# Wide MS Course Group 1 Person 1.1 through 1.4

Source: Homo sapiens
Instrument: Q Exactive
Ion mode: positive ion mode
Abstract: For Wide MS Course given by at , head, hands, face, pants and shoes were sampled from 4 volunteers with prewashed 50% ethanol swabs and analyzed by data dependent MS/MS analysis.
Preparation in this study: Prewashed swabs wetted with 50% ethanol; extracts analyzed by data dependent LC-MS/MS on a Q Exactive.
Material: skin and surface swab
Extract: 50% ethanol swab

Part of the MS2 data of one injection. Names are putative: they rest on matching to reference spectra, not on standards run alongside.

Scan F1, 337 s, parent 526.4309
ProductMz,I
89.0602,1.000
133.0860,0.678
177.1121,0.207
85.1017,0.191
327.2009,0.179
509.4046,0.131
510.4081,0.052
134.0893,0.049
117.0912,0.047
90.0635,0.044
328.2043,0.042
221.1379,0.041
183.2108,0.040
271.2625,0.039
Likely formula C27H56O8 ([M+NH4]+, ion C27H60NO8+).
Candidates for C27H56O8 [M+NH4]+, with the chance of each: CCCCCCCCCCCCCOCCOCCOCCOCCOCCOCCOCCO (0.19); CCCCCCCCCCCC(C)OCCOCCOCCOCCOCCOCCOCCO (in silico) (0.10); not listed (0.71)
Annotated peaks: 509.4046: C27H57O8+ (loss of NH3); 327.2009: C14H31O8+ (loss of C13H29N); 183.2108: C13H27+; 117.0912: C6H13O2+; 85.1017: C6H13+

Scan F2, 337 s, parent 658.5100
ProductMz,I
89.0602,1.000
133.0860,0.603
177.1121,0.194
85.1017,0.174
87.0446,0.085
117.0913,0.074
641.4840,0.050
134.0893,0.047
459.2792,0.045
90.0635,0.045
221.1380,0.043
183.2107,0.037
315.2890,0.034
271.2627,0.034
Level 3: related to the [M+NH4]+ ion of Polidocanol, CCCCCCCCCCCCOCCOCCOCCOCCOCCOCCOCCOCCOCCO, with +C3H6O (+58.0419 Da). Ion C33H72NO11+, neutral C33H68O11. The formula is firmer than the structure.
Annotated peaks: 641.4840: C33H69O11+ (loss of NH3); 315.2890: C19H39O3+; 271.2627: C17H35O2+; 221.1380: C10H21O5+; 177.1121: C8H17O4+; 133.0860: C6H13O3+; 117.0913: C6H13O2+; 89.0602: C4H9O2+; 87.0446: C4H7O2+; 85.1017: C6H13+

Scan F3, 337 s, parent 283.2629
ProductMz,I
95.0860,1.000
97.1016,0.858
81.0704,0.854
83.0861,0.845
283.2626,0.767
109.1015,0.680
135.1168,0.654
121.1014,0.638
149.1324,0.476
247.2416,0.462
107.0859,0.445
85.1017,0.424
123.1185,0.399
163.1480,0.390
Tentative: FA 18:1 (C18H34O2, [M+H]+).
Annotated peaks: 283.2626: C18H35O2+ precursor; 247.2416: C18H31+ (loss of 2 H2O); 149.1324: C11H17+ (loss of C7H18O2); 135.1168: C10H15+ (loss of C8H20O2); 121.1014: C9H13+ (loss of C9H22O2); 109.1015: C8H13+ (loss of C10H22O2); 107.0859: C8H11+ (loss of C10H24O2); 97.1016: C7H13+ (loss of C11H22O2); 95.0860: C7H11+ (loss of C11H24O2); 85.1017: C6H13+ (loss of C12H22O2); 83.0861: C6H11+; 81.0704: C6H9+

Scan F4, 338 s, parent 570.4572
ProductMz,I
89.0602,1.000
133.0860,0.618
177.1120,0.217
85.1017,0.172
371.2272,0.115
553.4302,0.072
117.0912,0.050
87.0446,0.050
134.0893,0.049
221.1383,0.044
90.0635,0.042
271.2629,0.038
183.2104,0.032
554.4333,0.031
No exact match. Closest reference: Polidocanol, CCCCCCCCCCCCOCCOCCOCCOCCOCCOCCOCCOCCOCCO ([M+NH4]+ 600.4681), shifted by -30.0106 (-CH2O). Ion C29H64NO9+, neutral C29H60O9. Treat the relationship as a lead only.
Annotated peaks: 553.4302: C29H61O9+ (loss of NH3); 371.2272: C16H35O9+ (loss of C13H29N); 271.2629: C17H35O2+; 221.1383: C10H21O5+; 183.2104: C13H27+; 177.1120: C8H17O4+; 133.0860: C6H13O3+; 117.0912: C6H13O2+; 89.0602: C4H9O2+; 87.0446: C4H7O2+; 85.1017: C6H13+

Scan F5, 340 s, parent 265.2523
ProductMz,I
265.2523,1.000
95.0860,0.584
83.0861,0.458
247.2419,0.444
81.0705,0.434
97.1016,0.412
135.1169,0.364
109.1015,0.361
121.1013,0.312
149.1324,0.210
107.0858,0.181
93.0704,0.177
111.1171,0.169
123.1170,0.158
Ion formula C18H33O+; adduct and structure open. Class: Fatty Acyls.
Annotated peaks: 265.2523: C18H33O+ precursor; 247.2419: C18H31+ (loss of H2O); 149.1324: C11H17+ (loss of C7H16O); 135.1169: C10H15+ (loss of C8H18O); 123.1170: C9H15+ (loss of C9H18O); 121.1013: C9H13+ (loss of C9H20O); 111.1171: C8H15+ (loss of C10H18O); 109.1015: C8H13+ (loss of C10H20O); 107.0858: C8H11+ (loss of C10H22O); 97.1016: C7H13+ (loss of C11H20O); 95.0860: C7H11+ (loss of C11H22O); 93.0704: C7H9+ (loss of C11H24O); 83.0861: C6H11+ (loss of C12H22O); 81.0705: C6H9+ (loss of C12H24O)

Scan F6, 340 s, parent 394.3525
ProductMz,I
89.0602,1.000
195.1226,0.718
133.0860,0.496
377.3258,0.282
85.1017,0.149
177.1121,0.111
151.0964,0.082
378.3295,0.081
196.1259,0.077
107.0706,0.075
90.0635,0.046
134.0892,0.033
Likely formula C21H44O5 ([M+NH4]+, ion C21H48NO5+). Class: Organooxygen compounds.
Candidates for C21H44O5 [M+NH4]+, with the chance of each: 2-[2-[2-(2-tridecoxyethoxy)ethoxy]ethoxy]ethanol, CCCCCCCCCCCCCOCCOCCOCCOCCO (0.30); 2-[2-[2-[2-(11-methyldodecoxy)ethoxy]ethoxy]ethoxy]ethanol, CC(C)CCCCCCCCCCOCCOCCOCCOCCO (0.05); not listed (0.65)
Annotated peaks: 377.3258: C21H45O5+ (loss of NH3); 195.1226: C8H19O5+ (loss of C13H29N); 151.0964: C6H15O4+; 107.0706: C4H11O3+; 85.1017: C6H13+

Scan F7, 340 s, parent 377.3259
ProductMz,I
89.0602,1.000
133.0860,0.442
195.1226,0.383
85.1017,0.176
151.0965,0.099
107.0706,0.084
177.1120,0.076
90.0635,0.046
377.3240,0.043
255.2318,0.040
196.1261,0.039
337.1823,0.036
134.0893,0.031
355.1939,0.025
Likely formula C21H44O5 ([M+H]+, ion C21H45O5+). Class: Organooxygen compounds.
Candidates for C21H44O5 [M+H]+, with the chance of each: 2-[2-[2-(2-tridecoxyethoxy)ethoxy]ethoxy]ethanol, CCCCCCCCCCCCCOCCOCCOCCOCCO (0.43); 2-[2-[2-[2-(11-methyldodecoxy)ethoxy]ethoxy]ethoxy]ethanol, CC(C)CCCCCCCCCCOCCOCCOCCOCCO (0.05); not listed (0.52)
Annotated peaks: 377.3240: C21H45O5+ precursor; 195.1226: C8H19O5+ (loss of C13H26); 151.0965: C6H15O4+; 107.0706: C4H11O3+; 85.1017: C6H13+

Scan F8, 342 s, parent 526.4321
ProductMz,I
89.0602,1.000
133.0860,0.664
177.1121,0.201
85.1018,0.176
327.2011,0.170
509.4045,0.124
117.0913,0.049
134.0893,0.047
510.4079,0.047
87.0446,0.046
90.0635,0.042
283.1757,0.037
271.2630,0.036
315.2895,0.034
Likely formula C27H56O8 ([M+NH4]+, ion C27H60NO8+). Class: Organooxygen compounds.
Candidates for C27H56O8 [M+NH4]+, with the chance of each: CCCCCCCCCCCCCOCCOCCOCCOCCOCCOCCOCCO (0.19); CCCCCCCCCCCC(C)OCCOCCOCCOCCOCCOCCOCCO (in silico) (0.10); not listed (0.71)
Annotated peaks: 509.4045: C27H57O8+ (loss of NH3); 327.2011: C14H31O8+ (loss of C13H29N); 117.0913: C6H13O2+; 87.0446: C4H7O2+; 85.1018: C6H13+

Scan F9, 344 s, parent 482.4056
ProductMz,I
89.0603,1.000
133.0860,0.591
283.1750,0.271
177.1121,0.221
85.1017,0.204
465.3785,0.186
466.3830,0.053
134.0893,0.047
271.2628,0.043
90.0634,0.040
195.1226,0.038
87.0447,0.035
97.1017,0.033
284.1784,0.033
Likely formula C25H52O7 ([M+NH4]+, ion C25H56NO7+). Class: Organooxygen compounds.
Candidates for C25H52O7 [M+NH4]+, with the chance of each: CCCCCCCCCCCCCOCCOCCOCCOCCOCCOCCO (0.30); CC(C)CCCCCCCCCCOCCOCCOCCOCCOCCOCCO (0.12); not listed (0.58)
Annotated peaks: 465.3785: C25H53O7+ (loss of NH3); 283.1750: C12H27O7+ (loss of C13H29N); 85.1017: C6H13+

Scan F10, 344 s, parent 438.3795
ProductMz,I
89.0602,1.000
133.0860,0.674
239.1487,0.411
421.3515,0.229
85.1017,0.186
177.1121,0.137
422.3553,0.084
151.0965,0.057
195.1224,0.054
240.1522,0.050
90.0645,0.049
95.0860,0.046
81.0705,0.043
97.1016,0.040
Likely formula C23H48O6 ([M+NH4]+, ion C23H52NO6+). Class: Organooxygen compounds.
Candidates for C23H48O6 [M+NH4]+, with the chance of each: 2-[2-[2-[2-(2-tridecoxyethoxy)ethoxy]ethoxy]ethoxy]ethanol, CCCCCCCCCCCCCOCCOCCOCCOCCOCCO (0.30); not listed (0.70)
Annotated peaks: 421.3515: C23H49O6+ (loss of NH3); 239.1487: C10H23O6+ (loss of C13H29N); 195.1224: C8H19O5+; 151.0965: C6H15O4+; 97.1016: C7H13+; 95.0860: C7H11+; 85.1017: C6H13+; 81.0705: C6H9+

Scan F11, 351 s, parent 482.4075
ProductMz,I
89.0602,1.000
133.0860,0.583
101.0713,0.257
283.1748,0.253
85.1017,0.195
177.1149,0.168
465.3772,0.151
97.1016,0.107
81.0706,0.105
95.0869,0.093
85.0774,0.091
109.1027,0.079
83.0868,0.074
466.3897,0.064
Likely formula C25H52O7 ([M+NH4]+, ion C25H56NO7+).
Candidates for C25H52O7 [M+NH4]+, with the chance of each: CCCCCCCCCCCCCOCCOCCOCCOCCOCCOCCO (0.30); CC(C)CCCCCCCCCCOCCOCCOCCOCCOCCOCCO (0.12); not listed (0.58)
Annotated peaks: 465.3772: C25H53O7+ (loss of NH3); 283.1748: C12H27O7+ (loss of C13H29N); 97.1016: C7H13+; 85.1017: C6H13+; 81.0706: C6H9+

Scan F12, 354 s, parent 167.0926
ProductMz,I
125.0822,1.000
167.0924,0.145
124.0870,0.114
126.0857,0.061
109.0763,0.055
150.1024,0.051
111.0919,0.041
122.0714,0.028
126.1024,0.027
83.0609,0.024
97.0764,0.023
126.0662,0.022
Likely formula C7H10N4O ([M+H]+, ion C7H11N4O+).
Candidates for C7H10N4O [M+H]+, with the chance of each: CC(=O)Nc1nc(C)nc(C)n1 (in silico) (0.06); CC(=O)Nc1nnc(C)c(C)n1 (in silico) (0.05); N-[6-(methylamino)pyrimidin-4-yl]acetamide, CNc1cc(NC(C)=O)ncn1 (0.04); not listed (0.85)
Annotated peaks: 167.0924: C7H11N4O+ precursor; 125.0822: C5H9N4+ (loss of C2H2O); 124.0870: C6H10N3+ (loss of HNCO); 111.0919: C6H11N2+ (loss of CN2O); 109.0763: C6H9N2+ (loss of CH2N2O)

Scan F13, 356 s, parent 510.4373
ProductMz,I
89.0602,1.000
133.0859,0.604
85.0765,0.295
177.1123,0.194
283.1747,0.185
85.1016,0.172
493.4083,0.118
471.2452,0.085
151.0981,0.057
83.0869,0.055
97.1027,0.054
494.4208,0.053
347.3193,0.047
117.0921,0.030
Likely formula C27H56O7 ([M+NH4]+, ion C27H60NO7+). Class: Organooxygen compounds.
Candidates for C27H56O7 [M+NH4]+, with the chance of each: CCCCCCCCCCCCCCCOCCOCCOCCOCCOCCOCCO (0.50); not listed (0.50)
Annotated peaks: 493.4083: C27H57O7+ (loss of NH3); 283.1747: C12H27O7+; 85.1016: C6H13+

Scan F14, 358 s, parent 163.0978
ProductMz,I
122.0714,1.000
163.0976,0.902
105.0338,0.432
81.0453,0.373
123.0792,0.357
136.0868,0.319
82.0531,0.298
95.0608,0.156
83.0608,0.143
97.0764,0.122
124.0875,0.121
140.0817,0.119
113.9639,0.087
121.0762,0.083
Ion formula C8H11N4+; adduct and structure open.
Annotated peaks: 163.0976: C8H11N4+ precursor; 136.0868: C7H10N3+ (loss of HCN); 124.0875: C6H10N3+ (loss of C2HN); 122.0714: C6H8N3+ (loss of C2H3N); 121.0762: C7H9N2+ (loss of CH2N2); 97.0764: C5H9N2+ (loss of C3H2N2); 95.0608: C5H7N2+ (loss of C3H4N2); 83.0608: C4H7N2+ (loss of C4H4N2); 81.0453: C4H5N2+ (loss of C4H6N2)

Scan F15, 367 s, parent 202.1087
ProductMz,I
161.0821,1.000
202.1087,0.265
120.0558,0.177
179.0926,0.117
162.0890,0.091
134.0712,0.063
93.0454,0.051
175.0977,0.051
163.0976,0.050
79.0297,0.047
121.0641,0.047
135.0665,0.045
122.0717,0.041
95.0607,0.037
Ion formula C10H12N5+; adduct and structure open.
Annotated peaks: 202.1087: C10H12N5+ precursor; 175.0977: C9H11N4+ (loss of HCN); 163.0976: C8H11N4+ (loss of C2HN); 161.0821: C8H9N4+ (loss of C2H3N); 134.0712: C7H8N3+ (loss of C3H4N2); 122.0717: C6H8N3+ (loss of C4H4N2); 120.0558: C6H6N3+ (loss of C4H6N2); 93.0454: C5H5N2+ (loss of C5H7N3); 79.0297: C4H3N2+ (loss of C6H9N3)

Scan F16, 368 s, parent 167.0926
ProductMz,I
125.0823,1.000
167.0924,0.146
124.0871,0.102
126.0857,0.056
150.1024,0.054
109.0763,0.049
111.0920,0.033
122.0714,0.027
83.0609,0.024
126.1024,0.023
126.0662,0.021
Likely formula C7H10N4O ([M+H]+, ion C7H11N4O+). Class: Organonitrogen compounds.
Candidates for C7H10N4O [M+H]+, with the chance of each: CC(=O)Nc1nc(C)nc(C)n1 (in silico) (0.06); CC(=O)Nc1nnc(C)c(C)n1 (in silico) (0.05); N-[6-(methylamino)pyrimidin-4-yl]acetamide, CNc1cc(NC(C)=O)ncn1 (0.04); not listed (0.85)
Annotated peaks: 167.0924: C7H11N4O+ precursor; 125.0823: C5H9N4+ (loss of C2H2O); 124.0871: C6H10N3+ (loss of HNCO); 109.0763: C6H9N2+ (loss of CH2N2O)

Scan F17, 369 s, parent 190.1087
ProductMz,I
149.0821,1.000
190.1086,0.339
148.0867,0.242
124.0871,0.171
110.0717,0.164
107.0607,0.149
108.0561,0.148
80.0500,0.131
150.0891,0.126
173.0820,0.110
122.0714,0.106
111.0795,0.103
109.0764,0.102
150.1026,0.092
Ion formula C9H12N5+; adduct and structure open.
Annotated peaks: 190.1086: C9H12N5+ precursor; 173.0820: C9H9N4+ (loss of NH3); 150.1026: C8H12N3+ (loss of CN2); 150.0891: C7H10N4+•; 149.0821: C7H9N4+ (loss of C2H3N); 148.0867: C8H10N3+ (loss of CH2N2); 124.0871: C6H10N3+ (loss of C3H2N2); 122.0714: C6H8N3+ (loss of C3H4N2); 110.0717: C5H8N3+ (loss of C4H4N2); 109.0764: C6H9N2+ (loss of C3H3N3); 108.0561: C5H6N3+ (loss of C4H6N2); 107.0607: C6H7N2+ (loss of C3H5N3); 80.0500: C5H6N+ (loss of C4H6N4)

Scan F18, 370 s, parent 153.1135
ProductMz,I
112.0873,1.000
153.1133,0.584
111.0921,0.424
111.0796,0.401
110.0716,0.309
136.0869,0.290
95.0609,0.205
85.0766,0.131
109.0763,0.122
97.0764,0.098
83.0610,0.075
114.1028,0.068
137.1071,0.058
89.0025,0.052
Ion formula C7H13N4+; adduct and structure open.
Annotated peaks: 153.1133: C7H13N4+ precursor; 136.0869: C7H10N3+ (loss of NH3); 114.1028: C5H12N3+ (loss of C2HN); 112.0873: C5H10N3+ (loss of C2H3N); 111.0921: C6H11N2+ (loss of CH2N2); 110.0716: C5H8N3+ (loss of C2H5N); 109.0763: C6H9N2+ (loss of CH4N2); 97.0764: C5H9N2+ (loss of C2H4N2); 95.0609: C5H7N2+ (loss of C2H6N2); 85.0766: C4H9N2+ (loss of C3H4N2); 83.0610: C4H7N2+ (loss of C3H6N2)

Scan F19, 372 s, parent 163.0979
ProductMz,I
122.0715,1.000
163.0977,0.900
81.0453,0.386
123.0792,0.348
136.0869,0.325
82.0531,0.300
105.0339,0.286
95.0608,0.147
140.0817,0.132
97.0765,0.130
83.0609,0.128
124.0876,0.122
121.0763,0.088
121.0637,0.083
Ion formula C8H11N4+; adduct and structure open.
Annotated peaks: 163.0977: C8H11N4+ precursor; 136.0869: C7H10N3+ (loss of HCN); 124.0876: C6H10N3+ (loss of C2HN); 122.0715: C6H8N3+ (loss of C2H3N); 121.0763: C7H9N2+ (loss of CH2N2); 97.0765: C5H9N2+ (loss of C3H2N2); 95.0608: C5H7N2+ (loss of C3H4N2); 83.0609: C4H7N2+ (loss of C4H4N2); 81.0453: C4H5N2+ (loss of C4H6N2)

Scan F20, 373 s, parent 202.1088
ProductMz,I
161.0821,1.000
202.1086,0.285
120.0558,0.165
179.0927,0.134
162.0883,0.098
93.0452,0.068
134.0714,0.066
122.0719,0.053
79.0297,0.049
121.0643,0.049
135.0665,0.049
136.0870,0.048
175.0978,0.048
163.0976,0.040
Ion formula C10H12N5+; adduct and structure open.
Annotated peaks: 202.1086: C10H12N5+ precursor; 175.0978: C9H11N4+ (loss of HCN); 161.0821: C8H9N4+ (loss of C2H3N); 136.0870: C7H10N3+ (loss of C3H2N2); 134.0714: C7H8N3+ (loss of C3H4N2); 122.0719: C6H8N3+ (loss of C4H4N2); 120.0558: C6H6N3+ (loss of C4H6N2); 93.0452: C5H5N2+ (loss of C5H7N3); 79.0297: C4H3N2+ (loss of C6H9N3)

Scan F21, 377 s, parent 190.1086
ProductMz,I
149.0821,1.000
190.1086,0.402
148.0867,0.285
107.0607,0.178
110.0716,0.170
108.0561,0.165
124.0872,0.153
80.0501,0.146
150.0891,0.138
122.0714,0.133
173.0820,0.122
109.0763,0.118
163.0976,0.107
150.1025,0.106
Ion formula C9H12N5+; adduct and structure open.
Annotated peaks: 190.1086: C9H12N5+ precursor; 173.0820: C9H9N4+ (loss of NH3); 163.0976: C8H11N4+ (loss of HCN); 150.1025: C8H12N3+ (loss of CN2); 149.0821: C7H9N4+ (loss of C2H3N); 148.0867: C8H10N3+ (loss of CH2N2); 124.0872: C6H10N3+ (loss of C3H2N2); 122.0714: C6H8N3+ (loss of C3H4N2); 110.0716: C5H8N3+ (loss of C4H4N2); 109.0763: C6H9N2+ (loss of C3H3N3); 108.0561: C5H6N3+ (loss of C4H6N2); 107.0607: C6H7N2+ (loss of C3H5N3); 80.0501: C5H6N+ (loss of C4H6N4)

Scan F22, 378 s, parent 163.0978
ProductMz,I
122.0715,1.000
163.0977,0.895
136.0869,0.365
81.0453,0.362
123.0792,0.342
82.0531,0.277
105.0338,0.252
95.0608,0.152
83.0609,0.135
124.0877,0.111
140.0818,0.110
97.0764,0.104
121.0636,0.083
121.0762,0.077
Ion formula C8H11N4+; adduct and structure open.
Annotated peaks: 163.0977: C8H11N4+ precursor; 136.0869: C7H10N3+ (loss of HCN); 124.0877: C6H10N3+ (loss of C2HN); 122.0715: C6H8N3+ (loss of C2H3N); 121.0762: C7H9N2+ (loss of CH2N2); 97.0764: C5H9N2+ (loss of C3H2N2); 95.0608: C5H7N2+ (loss of C3H4N2); 83.0609: C4H7N2+ (loss of C4H4N2); 81.0453: C4H5N2+ (loss of C4H6N2)

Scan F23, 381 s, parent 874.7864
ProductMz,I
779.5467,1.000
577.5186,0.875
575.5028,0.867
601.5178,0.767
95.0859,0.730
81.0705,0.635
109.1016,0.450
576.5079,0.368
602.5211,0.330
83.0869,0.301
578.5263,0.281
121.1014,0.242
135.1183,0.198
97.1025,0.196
Level 3: TG 52:3 | C55H100O6 | [M+NH4]+. Sum composition; the individual chains are not resolved.
Annotated peaks: 601.5178: C39H69O4+; 577.5186: C37H69O4+; 575.5028: C37H67O4+; 121.1014: C9H13+; 109.1016: C8H13+; 95.0859: C7H11+; 81.0705: C6H9+

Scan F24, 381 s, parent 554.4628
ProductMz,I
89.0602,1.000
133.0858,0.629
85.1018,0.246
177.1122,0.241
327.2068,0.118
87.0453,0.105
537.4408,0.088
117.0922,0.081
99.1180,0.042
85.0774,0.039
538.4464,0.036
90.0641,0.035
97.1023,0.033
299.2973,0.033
Likely formula C29H60O8 ([M+NH4]+, ion C29H64NO8+). Class: Organooxygen compounds.
Candidates for C29H60O8 [M+NH4]+, with the chance of each: CCCCCCCCCCCCCCCOCCOCCOCCOCCOCCOCCOCCO (0.48); not listed (0.52)
Annotated peaks: 85.1018: C6H13+

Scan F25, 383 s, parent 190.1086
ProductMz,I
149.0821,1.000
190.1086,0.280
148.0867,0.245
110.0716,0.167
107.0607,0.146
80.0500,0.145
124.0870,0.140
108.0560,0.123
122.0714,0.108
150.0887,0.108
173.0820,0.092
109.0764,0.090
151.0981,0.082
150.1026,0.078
Ion formula C9H12N5+; adduct and structure open.
Annotated peaks: 190.1086: C9H12N5+ precursor; 173.0820: C9H9N4+ (loss of NH3); 151.0981: C7H11N4+ (loss of C2HN); 150.1026: C8H12N3+ (loss of CN2); 149.0821: C7H9N4+ (loss of C2H3N); 148.0867: C8H10N3+ (loss of CH2N2); 124.0870: C6H10N3+ (loss of C3H2N2); 122.0714: C6H8N3+ (loss of C3H4N2); 110.0716: C5H8N3+ (loss of C4H4N2); 109.0764: C6H9N2+ (loss of C3H3N3); 108.0560: C5H6N3+ (loss of C4H6N2); 107.0607: C6H7N2+ (loss of C3H5N3); 80.0500: C5H6N+ (loss of C4H6N4)

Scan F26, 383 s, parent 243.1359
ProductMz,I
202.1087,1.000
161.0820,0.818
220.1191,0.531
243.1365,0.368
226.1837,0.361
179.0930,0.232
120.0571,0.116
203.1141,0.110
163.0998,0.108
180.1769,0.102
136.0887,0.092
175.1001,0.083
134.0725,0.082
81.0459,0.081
Ion formula C12H15N6+; adduct and structure open. This ion alone may not settle the call.
Annotated peaks: 243.1365: C12H15N6+ precursor; 202.1087: C10H12N5+ (loss of C2H3N); 161.0820: C8H9N4+ (loss of C4H6N2)

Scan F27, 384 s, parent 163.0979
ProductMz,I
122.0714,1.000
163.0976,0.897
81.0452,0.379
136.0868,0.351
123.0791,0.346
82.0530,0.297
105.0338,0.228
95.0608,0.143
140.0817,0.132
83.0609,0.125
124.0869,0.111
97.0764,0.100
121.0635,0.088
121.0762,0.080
Ion formula C8H11N4+; adduct and structure open.
Annotated peaks: 163.0976: C8H11N4+ precursor; 136.0868: C7H10N3+ (loss of HCN); 124.0869: C6H10N3+ (loss of C2HN); 122.0714: C6H8N3+ (loss of C2H3N); 121.0762: C7H9N2+ (loss of CH2N2); 97.0764: C5H9N2+ (loss of C3H2N2); 95.0608: C5H7N2+ (loss of C3H4N2); 83.0609: C4H7N2+ (loss of C4H4N2); 81.0452: C4H5N2+ (loss of C4H6N2)

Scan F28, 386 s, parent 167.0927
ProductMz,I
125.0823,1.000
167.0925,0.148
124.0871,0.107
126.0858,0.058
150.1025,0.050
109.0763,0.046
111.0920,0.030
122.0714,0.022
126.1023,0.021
Likely formula C7H10N4O ([M+H]+, ion C7H11N4O+). Class: Organonitrogen compounds.
Candidates for C7H10N4O [M+H]+, with the chance of each: CC(=O)Nc1nc(C)nc(C)n1 (in silico) (0.06); CC(=O)Nc1nnc(C)c(C)n1 (in silico) (0.05); N-[6-(methylamino)pyrimidin-4-yl]acetamide, CNc1cc(NC(C)=O)ncn1 (0.04); not listed (0.85)
Annotated peaks: 167.0925: C7H11N4O+ precursor; 125.0823: C5H9N4+ (loss of C2H2O); 124.0871: C6H10N3+ (loss of HNCO); 109.0763: C6H9N2+ (loss of CH2N2O)

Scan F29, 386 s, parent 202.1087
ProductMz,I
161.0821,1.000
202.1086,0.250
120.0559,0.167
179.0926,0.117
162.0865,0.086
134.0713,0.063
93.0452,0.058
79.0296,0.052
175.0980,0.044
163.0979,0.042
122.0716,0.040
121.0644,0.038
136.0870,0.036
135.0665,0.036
Ion formula C10H12N5+; adduct and structure open.
Annotated peaks: 202.1086: C10H12N5+ precursor; 175.0980: C9H11N4+ (loss of HCN); 163.0979: C8H11N4+ (loss of C2HN); 161.0821: C8H9N4+ (loss of C2H3N); 134.0713: C7H8N3+ (loss of C3H4N2); 122.0716: C6H8N3+ (loss of C4H4N2); 120.0559: C6H6N3+ (loss of C4H6N2); 93.0452: C5H5N2+ (loss of C5H7N3); 79.0296: C4H3N2+ (loss of C6H9N3)

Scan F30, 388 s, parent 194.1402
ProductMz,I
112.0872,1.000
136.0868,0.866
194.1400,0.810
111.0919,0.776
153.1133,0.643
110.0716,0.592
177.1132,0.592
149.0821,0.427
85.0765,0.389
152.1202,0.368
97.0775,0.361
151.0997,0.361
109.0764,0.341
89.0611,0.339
Ion formula C9H16N5+; adduct and structure open.
Annotated peaks: 194.1400: C9H16N5+ precursor; 153.1133: C7H13N4+ (loss of C2H3N); 149.0821: C7H9N4+ (loss of C2H7N); 136.0868: C7H10N3+ (loss of C2H6N2); 112.0872: C5H10N3+ (loss of C4H6N2); 111.0919: C6H11N2+ (loss of C3H5N3); 110.0716: C5H8N3+ (loss of C4H8N2); 109.0764: C6H9N2+ (loss of C3H7N3); 85.0765: C4H9N2+ (loss of C5H7N3)

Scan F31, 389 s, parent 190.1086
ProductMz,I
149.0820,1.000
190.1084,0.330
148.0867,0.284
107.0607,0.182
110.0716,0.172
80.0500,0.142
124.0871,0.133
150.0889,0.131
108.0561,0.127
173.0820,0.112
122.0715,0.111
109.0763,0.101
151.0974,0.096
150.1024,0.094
Ion formula C9H12N5+; adduct and structure open.
Annotated peaks: 190.1084: C9H12N5+ precursor; 173.0820: C9H9N4+ (loss of NH3); 151.0974: C7H11N4+ (loss of C2HN); 150.1024: C8H12N3+ (loss of CN2); 149.0820: C7H9N4+ (loss of C2H3N); 148.0867: C8H10N3+ (loss of CH2N2); 124.0871: C6H10N3+ (loss of C3H2N2); 122.0715: C6H8N3+ (loss of C3H4N2); 110.0716: C5H8N3+ (loss of C4H4N2); 109.0763: C6H9N2+ (loss of C3H3N3); 108.0561: C5H6N3+ (loss of C4H6N2); 107.0607: C6H7N2+ (loss of C3H5N3); 80.0500: C5H6N+ (loss of C4H6N4)

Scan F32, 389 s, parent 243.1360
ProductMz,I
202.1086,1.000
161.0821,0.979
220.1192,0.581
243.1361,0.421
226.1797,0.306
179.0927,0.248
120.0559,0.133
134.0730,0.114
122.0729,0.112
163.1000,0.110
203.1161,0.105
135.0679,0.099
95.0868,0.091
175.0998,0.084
Ion formula C12H15N6+; adduct and structure open. This ion alone may not settle the call.
Annotated peaks: 243.1361: C12H15N6+ precursor; 203.1161: C10H13N5+•; 202.1086: C10H12N5+ (loss of C2H3N); 161.0821: C8H9N4+ (loss of C4H6N2); 120.0559: C6H6N3+ (loss of C6H9N3)

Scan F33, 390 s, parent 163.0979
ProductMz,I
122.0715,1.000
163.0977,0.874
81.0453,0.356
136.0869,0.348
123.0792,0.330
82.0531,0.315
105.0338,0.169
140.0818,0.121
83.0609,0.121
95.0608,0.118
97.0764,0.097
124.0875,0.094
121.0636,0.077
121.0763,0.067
Ion formula C8H11N4+; adduct and structure open.
Annotated peaks: 163.0977: C8H11N4+ precursor; 136.0869: C7H10N3+ (loss of HCN); 124.0875: C6H10N3+ (loss of C2HN); 122.0715: C6H8N3+ (loss of C2H3N); 121.0763: C7H9N2+ (loss of CH2N2); 97.0764: C5H9N2+ (loss of C3H2N2); 95.0608: C5H7N2+ (loss of C3H4N2); 83.0609: C4H7N2+ (loss of C4H4N2); 81.0453: C4H5N2+ (loss of C4H6N2)
